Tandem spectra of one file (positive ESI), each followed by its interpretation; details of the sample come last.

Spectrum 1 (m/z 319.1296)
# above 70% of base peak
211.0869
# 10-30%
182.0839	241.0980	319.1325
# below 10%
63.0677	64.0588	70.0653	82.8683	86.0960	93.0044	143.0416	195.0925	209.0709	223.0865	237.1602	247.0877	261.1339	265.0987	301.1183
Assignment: Ion C16H19N2O5+, likely [M+H]+ of C16H18N2O5; structure open. Confidence 0.98. It comes off at 164 s.
Possible structures for C16H18N2O5 [M+H]+ (probability): 1-(1H-perimidin-2-yl)pentane-1,2,3,4,5-pentol, OCC(O)C(O)C(O)C(O)C1=Nc2cccc3cccc(c23)N1: 0.16 | 1-(9H-pyrido[3,4-b]indol-1-yl)pentane-1,2,3,4,5-pentol, OCC(O)C(O)C(O)C(O)c1nccc2c1[nH]c1ccccc12 (in silico): 0.13 | 1-(1H-benzo[f]benzimidazol-2-yl)pentane-1,2,3,4,5-pentol, OCC(O)C(O)C(O)C(O)c1nc2cc3ccccc3cc2[nH]1: 0.13 | OCc1cc2c([nH]c3ccccc32)c(C(O)C(O)C(O)CO)n1: 0.06 | none of these: 0.52
Peak formulas, by exact mass: 319.1325 = C16H19N2O5+ (precursor) | 301.1183 = C16H17N2O4+ loss of H2O | 247.0877 = C16H11N2O+ loss of H8O4 | 241.0980 = C14H13N2O2+ loss of C2H6O3 | 223.0865 = C14H11N2O+ loss of C2H8O4 | 211.0869 = C13H11N2O+ | 209.0709 = C13H9N2O+ | 195.0925 = C13H11N2+ | 182.0839 = C12H10N2+•

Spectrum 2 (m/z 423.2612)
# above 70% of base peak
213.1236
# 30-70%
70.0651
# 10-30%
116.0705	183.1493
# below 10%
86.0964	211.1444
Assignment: Ion C21H35N4O5+, likely [M+H]+ of C21H34N4O5; structure open. Class: Polypeptides. Confidence 0.98. It comes off at 166 s.
Possible structures for C21H34N4O5 [M+H]+ (probability): CC(C)CC(NC(=O)C1CCCN1)C(=O)N1CCCC1C(=O)N1CCCC1C(=O)O (in silico): 0.07 | CCC(C)C(NC(=O)C1CCCN1)C(=O)N1CCCC1C(=O)N1CCCC1C(=O)O (in silico): 0.06 | none of these: 0.87
Peak formulas, by exact mass: 213.1236 = C10H17N2O3+ | 183.1493 = C10H19N2O+ | 116.0705 = C5H10NO2+ | 70.0651 = C4H8N+

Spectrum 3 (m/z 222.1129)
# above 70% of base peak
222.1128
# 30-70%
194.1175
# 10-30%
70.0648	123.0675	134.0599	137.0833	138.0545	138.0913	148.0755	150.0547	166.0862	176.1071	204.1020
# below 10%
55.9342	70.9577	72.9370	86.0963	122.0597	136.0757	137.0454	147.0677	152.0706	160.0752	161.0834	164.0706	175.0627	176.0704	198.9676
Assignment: Ion C12H16NO3+, likely [M+H]+ of C12H15NO3; structure open. Confidence 0.85. It comes off at 154 s.
Peak formulas, by exact mass: 222.1128 = C12H16NO3+ (precursor) | 204.1020 = C12H14NO2+ loss of H2O | 194.1175 = C11H16NO2+ loss of CO | 176.1071 = C11H14NO+ loss of CH2O2 | 176.0704 = C10H10NO2+ loss of C2H6O | 175.0627 = C10H9NO2+• | 166.0862 = C9H12NO2+ loss of C3H4O | 164.0706 = C9H10NO2+ loss of C3H6O | 161.0834 = C10H11NO+• | 160.0752 = C10H10NO+ loss of C2H6O2 | 152.0706 = C8H10NO2+ loss of C4H6O | 150.0547 = C8H8NO2+ loss of C4H8O | 148.0755 = C9H10NO+ loss of C3H6O2 | 147.0677 = C9H9NO+• | 138.0913 = C8H12NO+ loss of C4H4O2 | 138.0545 = C7H8NO2+ loss of C5H8O | 137.0833 = C8H11NO+• | 136.0757 = C8H10NO+ loss of C4H6O2 | 134.0599 = C8H8NO+ loss of C4H8O2 | 123.0675 = C7H9NO+• | 122.0597 = C7H8NO+ | 86.0963 = C5H12N+ | 70.0648 = C4H8N+

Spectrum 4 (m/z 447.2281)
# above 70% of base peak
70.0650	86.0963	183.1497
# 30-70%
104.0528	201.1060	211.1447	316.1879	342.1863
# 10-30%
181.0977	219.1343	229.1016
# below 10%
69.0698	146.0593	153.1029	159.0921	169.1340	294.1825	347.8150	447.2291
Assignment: Ion C19H35N4O6S+, likely [M+H]+ of C19H34N4O6S; structure open. Confidence 1.00. It comes off at 173 s.
Possible structures for C19H34N4O6S [M+H]+ (probability): CCC(C)C(NC(=O)C1CCCN1C(=O)C(N)CCSC)C(=O)NC(CO)C(=O)O (in silico): 0.08 | CSCCC(N)C(=O)N1CCCC1C(=O)NC(CC(C)C)C(=O)NC(CO)C(=O)O (in silico): 0.06 | none of these: 0.86
Peak formulas, by exact mass: 447.2291 = C19H35N4O6S+ (precursor) | 219.1343 = C9H19N2O4+ | 211.1447 = C11H19N2O2+ | 201.1060 = C9H17N2OS+ | 183.1497 = C10H19N2O+ | 181.0977 = C9H13N2O2+ | 153.1029 = C8H13N2O+ | 146.0593 = C9H8NO+ | 104.0528 = C4H10NS+ | 86.0963 = C5H12N+ | 70.0650 = C4H8N+ | 69.0698 = C5H9+

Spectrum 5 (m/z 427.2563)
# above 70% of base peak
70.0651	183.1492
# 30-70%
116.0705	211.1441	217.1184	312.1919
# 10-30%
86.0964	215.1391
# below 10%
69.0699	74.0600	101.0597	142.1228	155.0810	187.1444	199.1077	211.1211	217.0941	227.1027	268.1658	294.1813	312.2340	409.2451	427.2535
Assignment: Ion C20H35N4O6+, likely [M+H]+ of C20H34N4O6; structure open. Confidence 0.98. It comes off at 169 s.
Peak formulas, by exact mass: 427.2535 = C20H35N4O6+ (precursor) | 312.1919 = C15H26N3O4+ | 268.1658 = C13H22N3O3+ | 227.1027 = C10H15N2O4+ | 217.1184 = C9H17N2O4+ | 215.1391 = C10H19N2O3+ | 211.1441 = C11H19N2O2+ | 199.1077 = C9H15N2O3+ | 183.1492 = C10H19N2O+ | 116.0705 = C5H10NO2+ | 86.0964 = C5H12N+ | 74.0600 = C3H8NO+ | 70.0651 = C4H8N+

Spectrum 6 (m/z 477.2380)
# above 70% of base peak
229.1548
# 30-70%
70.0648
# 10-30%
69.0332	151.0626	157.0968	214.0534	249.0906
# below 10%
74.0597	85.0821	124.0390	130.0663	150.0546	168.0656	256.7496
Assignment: The ion is C20H37N4O7S+. Class: Polypeptides. Confidence 0.97. It comes off at 168 s.
Peak formulas, by exact mass: 229.1548 = C11H21N2O3+ | 214.0534 = C9H12NO3S+ | 168.0656 = C8H10NO3+ | 157.0968 = C7H13N2O2+ | 151.0626 = C8H9NO2+• | 150.0546 = C8H8NO2+ | 124.0390 = C6H6NO2+ | 74.0597 = C3H8NO+ | 70.0648 = C4H8N+ | 69.0332 = C4H5O+

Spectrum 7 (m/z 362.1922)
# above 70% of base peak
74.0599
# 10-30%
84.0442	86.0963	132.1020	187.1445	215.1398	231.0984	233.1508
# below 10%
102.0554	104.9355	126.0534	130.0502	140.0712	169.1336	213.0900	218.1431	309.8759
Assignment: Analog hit: gamma-Glu-Thr-Gly | CC(O)C(NC(=O)CCC(N)C(=O)O)C(=O)NCC(=O)O | [M+H]+ | delta +56.0626 | +C4H8. (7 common, 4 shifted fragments) Formula C15H27N3O7, [M+H]+. Treat the relationship as a lead only. It comes off at 150 s.
Peak formulas, by exact mass: 233.1508 = C10H21N2O4+ | 231.0984 = C9H15N2O5+ | 215.1398 = C10H19N2O3+ | 169.1336 = C9H17N2O+ | 140.0712 = C7H10NO2+ | 132.1020 = C6H14NO2+ | 130.0502 = C5H8NO3+ | 102.0554 = C4H8NO2+ | 84.0442 = C4H6NO+ | 74.0599 = C3H8NO+

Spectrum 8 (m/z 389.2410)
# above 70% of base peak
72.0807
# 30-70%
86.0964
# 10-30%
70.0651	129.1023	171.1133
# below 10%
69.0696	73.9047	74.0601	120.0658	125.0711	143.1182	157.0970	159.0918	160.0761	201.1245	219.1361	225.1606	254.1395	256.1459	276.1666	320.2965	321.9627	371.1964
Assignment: Ion C17H33N4O6+, likely [M+H]+ of C17H32N4O6; structure open. Class: Polypeptides. Confidence 0.96. It comes off at 157 s.
Possible structures for C17H32N4O6 [M+H]+ (probability): CCC(C)C(NC(=O)CN)C(=O)NC(C(=O)NC(C(=O)O)C(C)O)C(C)C (in silico): 0.13 | none of these: 0.87
Peak formulas, by exact mass: 254.1395 = C13H20NO4+ | 171.1133 = C8H15N2O2+ | 160.0761 = C10H10NO+ | 159.0918 = C10H11N2+ | 157.0970 = C7H13N2O2+ | 129.1023 = C6H13N2O+ | 125.0711 = C6H9N2O+ | 120.0658 = C4H10NO3+ | 86.0964 = C5H12N+ | 72.0807 = C4H10N+ | 70.0651 = C4H8N+

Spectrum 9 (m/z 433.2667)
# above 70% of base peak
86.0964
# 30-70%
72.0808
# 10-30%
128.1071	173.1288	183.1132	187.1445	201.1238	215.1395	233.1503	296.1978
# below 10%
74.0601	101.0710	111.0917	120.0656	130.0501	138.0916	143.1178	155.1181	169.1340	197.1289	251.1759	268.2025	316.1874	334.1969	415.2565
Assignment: Ion C19H37N4O7+, likely [M+H]+ of C19H36N4O7; structure open. Confidence 0.94. It comes off at 172 s.
Peak formulas, by exact mass: 296.1978 = C15H26N3O3+ | 233.1503 = C10H21N2O4+ | 215.1395 = C10H19N2O3+ | 201.1238 = C9H17N2O3+ | 187.1445 = C9H19N2O2+ | 183.1132 = C9H15N2O2+ | 173.1288 = C8H17N2O2+ | 128.1071 = C7H14NO+ | 120.0656 = C4H10NO3+ | 86.0964 = C5H12N+ | 74.0601 = C3H8NO+ | 72.0808 = C4H10N+

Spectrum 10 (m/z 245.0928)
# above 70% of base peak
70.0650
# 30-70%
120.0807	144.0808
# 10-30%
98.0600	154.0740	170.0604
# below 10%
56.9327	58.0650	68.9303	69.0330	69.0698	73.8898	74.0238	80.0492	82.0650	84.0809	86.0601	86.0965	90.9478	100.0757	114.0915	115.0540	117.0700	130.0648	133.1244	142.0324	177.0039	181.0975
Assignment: The ion is C13H13N2O3+. Confidence 0.96. It comes off at 152 s.
Possible structures for C13H12N2O3 [M+H]+ (probability): 2-[2-(1H-indol-3-yl)-4-oxoazetidin-1-yl]acetic acid, O=C(O)CN1C(=O)CC1c1c[nH]c2ccccc12: 0.11 | none of these: 0.89
Peak formulas, by exact mass: 170.0604 = C11H8NO+ loss of C2H5NO2 | 154.0740 = C7H10N2O2+• | 144.0808 = C10H10N+ | 130.0648 = C9H8N+ | 120.0807 = C8H10N+ | 117.0700 = C9H9+ | 98.0600 = C5H8NO+ | 74.0238 = C2H4NO2+ | 70.0650 = C4H8N+ | 58.0650 = C3H8N+

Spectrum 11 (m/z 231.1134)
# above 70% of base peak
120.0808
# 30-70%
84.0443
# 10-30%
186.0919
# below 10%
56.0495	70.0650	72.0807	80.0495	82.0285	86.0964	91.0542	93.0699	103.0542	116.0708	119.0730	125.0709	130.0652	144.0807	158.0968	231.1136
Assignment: The ion is C13H15N2O2+. Class: Carboxylic acids and derivatives. Confidence 0.99. It comes off at 156 s.
Peak formulas, by exact mass: 231.1136 = C13H15N2O2+ (precursor) | 186.0919 = C12H12NO+ loss of CH3NO | 120.0808 = C8H10N+ | 103.0542 = C8H7+ | 91.0542 = C7H7+ | 84.0443 = C4H6NO+ | 72.0807 = C4H10N+

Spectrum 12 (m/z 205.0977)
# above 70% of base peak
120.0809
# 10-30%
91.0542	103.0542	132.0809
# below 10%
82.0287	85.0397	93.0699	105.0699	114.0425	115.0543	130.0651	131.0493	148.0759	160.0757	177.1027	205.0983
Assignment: Ion C11H13N2O2+, likely [M+H]+ of C11H12N2O2; structure open. Class: Carboxylic acids and derivatives. Confidence 0.99. It comes off at 174 s.
Possible structures for C11H12N2O2 [M+H]+ (probability): O=C1CNC(=O)C(Cc2ccccc2)N1: 0.44 | none of these: 0.56
Peak formulas, by exact mass: 205.0983 = C11H13N2O2+ (precursor) | 132.0809 = C9H10N+ loss of C2H3NO2 | 131.0493 = C9H7O+ loss of C2H6N2O | 120.0809 = C8H10N+ loss of C3H3NO2 | 103.0542 = C8H7+ | 91.0542 = C7H7+

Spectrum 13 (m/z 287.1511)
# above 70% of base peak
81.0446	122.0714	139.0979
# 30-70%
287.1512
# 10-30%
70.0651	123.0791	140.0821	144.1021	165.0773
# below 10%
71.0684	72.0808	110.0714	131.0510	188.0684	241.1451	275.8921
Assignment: Ion C15H19N4O2+, likely [M+H]+ of C15H18N4O2; structure open. Confidence 0.93. It comes off at 170 s.
Possible structures for C15H18N4O2 [M+H]+ (probability): Cc1ncc(CNC(=O)C(O)Cc2ccccc2)c(N)n1 (in silico): 0.23 | none of these: 0.77
Peak formulas, by exact mass: 287.1512 = C15H19N4O2+ (precursor) | 241.1451 = C14H17N4+ loss of CH2O2 | 165.0773 = C7H9N4O+ | 144.1021 = C7H14NO2+ | 140.0821 = C6H10N3O+ | 139.0979 = C6H11N4+ | 123.0791 = C6H9N3+• | 122.0714 = C6H8N3+ | 110.0714 = C5H8N3+ | 81.0446 = C4H5N2+ | 72.0808 = C4H10N+ | 70.0651 = C4H8N+

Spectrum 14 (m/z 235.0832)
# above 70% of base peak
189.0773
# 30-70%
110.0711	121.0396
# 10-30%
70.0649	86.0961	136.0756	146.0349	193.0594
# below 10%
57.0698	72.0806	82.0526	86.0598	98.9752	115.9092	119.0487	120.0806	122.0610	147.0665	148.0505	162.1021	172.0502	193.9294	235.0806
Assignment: Ion C10H11N4O3+, likely [M+H]+ of C10H10N4O3; structure open. Class: Carboxylic acids and derivatives. Confidence 0.75. It comes off at 153 s.
Peak formulas, by exact mass: 235.0806 = C10H11N4O3+ (precursor) | 189.0773 = C9H9N4O+ loss of CH2O2 | 172.0502 = C9H6N3O+ loss of CH5NO2 | 147.0665 = C7H7N4+ loss of C3H4O3 | 146.0349 = C7H4N3O+ loss of C3H7NO2 | 136.0756 = C8H10NO+ loss of C2HN3O2 | 121.0396 = C6H5N2O+ | 110.0711 = C5H8N3+ | 70.0649 = C4H8N+

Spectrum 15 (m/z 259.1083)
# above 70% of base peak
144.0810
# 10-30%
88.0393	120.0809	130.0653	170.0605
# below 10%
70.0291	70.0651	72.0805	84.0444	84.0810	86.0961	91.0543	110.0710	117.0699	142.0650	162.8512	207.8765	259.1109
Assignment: The ion is C14H15N2O3+. Confidence 0.99. It comes off at 152 s.
Peak formulas, by exact mass: 259.1109 = C14H15N2O3+ (precursor) | 170.0605 = C11H8NO+ loss of C3H7NO2 | 144.0810 = C10H10N+ | 130.0653 = C9H8N+ | 120.0809 = C8H10N+ | 88.0393 = C3H6NO2+ | 70.0651 = C4H8N+

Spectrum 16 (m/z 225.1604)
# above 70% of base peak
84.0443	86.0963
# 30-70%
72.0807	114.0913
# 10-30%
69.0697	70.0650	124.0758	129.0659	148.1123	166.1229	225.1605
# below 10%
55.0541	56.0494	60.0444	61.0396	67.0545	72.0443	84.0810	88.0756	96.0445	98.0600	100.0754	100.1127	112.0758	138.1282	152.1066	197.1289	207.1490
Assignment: The ion is C12H21N2O2+. Confidence 0.98. It comes off at 152 s.
Peak formulas, by exact mass: 225.1605 = C12H21N2O2+ (precursor) | 197.1289 = C10H17N2O2+ loss of C2H4 | 166.1229 = C10H16NO+ loss of C2H5NO | 148.1123 = C10H14N+ loss of C2H7NO2 | 129.0659 = C5H9N2O2+ loss of C7H12 | 124.0758 = C7H10NO+ | 114.0913 = C6H12NO+ | 112.0758 = C6H10NO+ | 100.1127 = C6H14N+ | 86.0963 = C5H12N+ | 84.0810 = C5H10N+ | 84.0443 = C4H6NO+ | 72.0807 = C4H10N+ | 70.0650 = C4H8N+ | 69.0697 = C5H9+ | 56.0494 = C3H6N+ | 55.0541 = C4H7+

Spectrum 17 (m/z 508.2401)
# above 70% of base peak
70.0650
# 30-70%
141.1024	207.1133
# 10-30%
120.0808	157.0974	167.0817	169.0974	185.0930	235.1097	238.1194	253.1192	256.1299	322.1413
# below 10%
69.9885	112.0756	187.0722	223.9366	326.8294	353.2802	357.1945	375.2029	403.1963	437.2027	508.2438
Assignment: Ion C23H34N5O8+, likely [M+H]+ of C23H33N5O8; structure open. Class: Polypeptides. Confidence 0.95. It comes off at 168 s.
Possible structures for C23H33N5O8 [M+H]+ (probability): CC(N)C(=O)N1CCCC1C(=O)NC(CO)C(=O)NC(Cc1ccccc1)C(=O)NC(CO)C(=O)O (in silico): 0.20 | none of these: 0.80
Peak formulas, by exact mass: 508.2438 = C23H34N5O8+ (precursor) | 437.2027 = C20H29N4O7+ loss of C3H5NO | 403.1963 = C20H27N4O5+ | 256.1299 = C11H18N3O4+ | 253.1192 = C12H17N2O4+ | 238.1194 = C11H16N3O3+ | 235.1097 = C15H13N3+• | 207.1133 = C11H15N2O2+ | 187.0722 = C7H11N2O4+ | 185.0930 = C8H13N2O3+ | 169.0974 = C8H13N2O2+ | 167.0817 = C8H11N2O2+ | 157.0974 = C7H13N2O2+ | 141.1024 = C7H13N2O+ | 120.0808 = C8H10N+ | 112.0756 = C6H10NO+ | 70.0650 = C4H8N+

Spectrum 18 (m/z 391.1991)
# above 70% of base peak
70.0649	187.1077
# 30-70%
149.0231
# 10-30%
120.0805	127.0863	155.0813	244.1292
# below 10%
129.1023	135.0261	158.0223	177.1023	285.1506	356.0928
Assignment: Ion C19H27N4O5+, likely [M+H]+ of C19H26N4O5; structure open. Class: Polypeptides. Confidence 0.97. It comes off at 173 s.
Possible structures for C19H26N4O5 [M+H]+ (probability): CC(NC(=O)C1CCCN1C(=O)CNC(=O)C(N)Cc1ccccc1)C(=O)O (in silico): 0.05 | CC(NC(=O)C1CCCN1C(=O)C(Cc1ccccc1)NC(=O)CN)C(=O)O (in silico): 0.05 | none of these: 0.90
Peak formulas, by exact mass: 244.1292 = C10H18N3O4+ | 187.1077 = C8H15N2O3+ | 177.1023 = C10H13N2O+ | 155.0813 = C7H11N2O2+ | 149.0231 = C8H5O3+ | 127.0863 = C6H11N2O+ | 120.0805 = C8H10N+ | 70.0649 = C4H8N+

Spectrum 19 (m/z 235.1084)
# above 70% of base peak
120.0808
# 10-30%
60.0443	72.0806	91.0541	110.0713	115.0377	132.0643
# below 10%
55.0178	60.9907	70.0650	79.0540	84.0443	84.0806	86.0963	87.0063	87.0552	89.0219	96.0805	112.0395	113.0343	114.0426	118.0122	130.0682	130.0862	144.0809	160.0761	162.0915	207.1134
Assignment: Ion C12H15N2O3+, likely [M+H]+ of C12H14N2O3; structure open. Class: Carboxylic acids and derivatives. Confidence 0.81. It comes off at 173 s.
Possible structures for C12H14N2O3 [M+H]+ (probability): CYCLO(-PHE-SER), O=C1NC(Cc2ccccc2)C(=O)NC1CO: 0.53 | none of these: 0.47
Peak formulas, by exact mass: 207.1134 = C11H15N2O2+ loss of CO | 162.0915 = C10H12NO+ loss of C2H3NO2 | 144.0809 = C10H10N+ loss of C2H5NO3 | 130.0862 = C6H12NO2+ | 120.0808 = C8H10N+ | 91.0541 = C7H7+ | 87.0552 = C3H7N2O+ | 72.0806 = C4H10N+ | 70.0650 = C4H8N+ | 60.0443 = C2H6NO+ | 55.0178 = C3H3O+

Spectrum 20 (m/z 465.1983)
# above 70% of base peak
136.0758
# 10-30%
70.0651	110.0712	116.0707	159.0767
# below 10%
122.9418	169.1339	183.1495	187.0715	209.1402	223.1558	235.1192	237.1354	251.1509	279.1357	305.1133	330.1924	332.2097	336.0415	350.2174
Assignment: Ion C21H29N4O8+, likely [M+H]+ of C21H28N4O8; structure open. Confidence 0.96. It comes off at 154 s.
Peak formulas, by exact mass: 305.1133 = C15H17N2O5+ | 251.1509 = C12H19N4O2+ | 235.1192 = C11H15N4O2+ | 223.1558 = C11H19N4O+ | 183.1495 = C10H19N2O+ | 159.0767 = C6H11N2O3+ | 136.0758 = C8H10NO+ | 116.0707 = C5H10NO2+ | 110.0712 = C5H8N3+ | 70.0651 = C4H8N+

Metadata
Species: Burkholderia
Acquired on: Orbitrap ID-X
Extract: butanol
Method: Orbitrap ID-X LC-MS/MS
Medium: M20
Project: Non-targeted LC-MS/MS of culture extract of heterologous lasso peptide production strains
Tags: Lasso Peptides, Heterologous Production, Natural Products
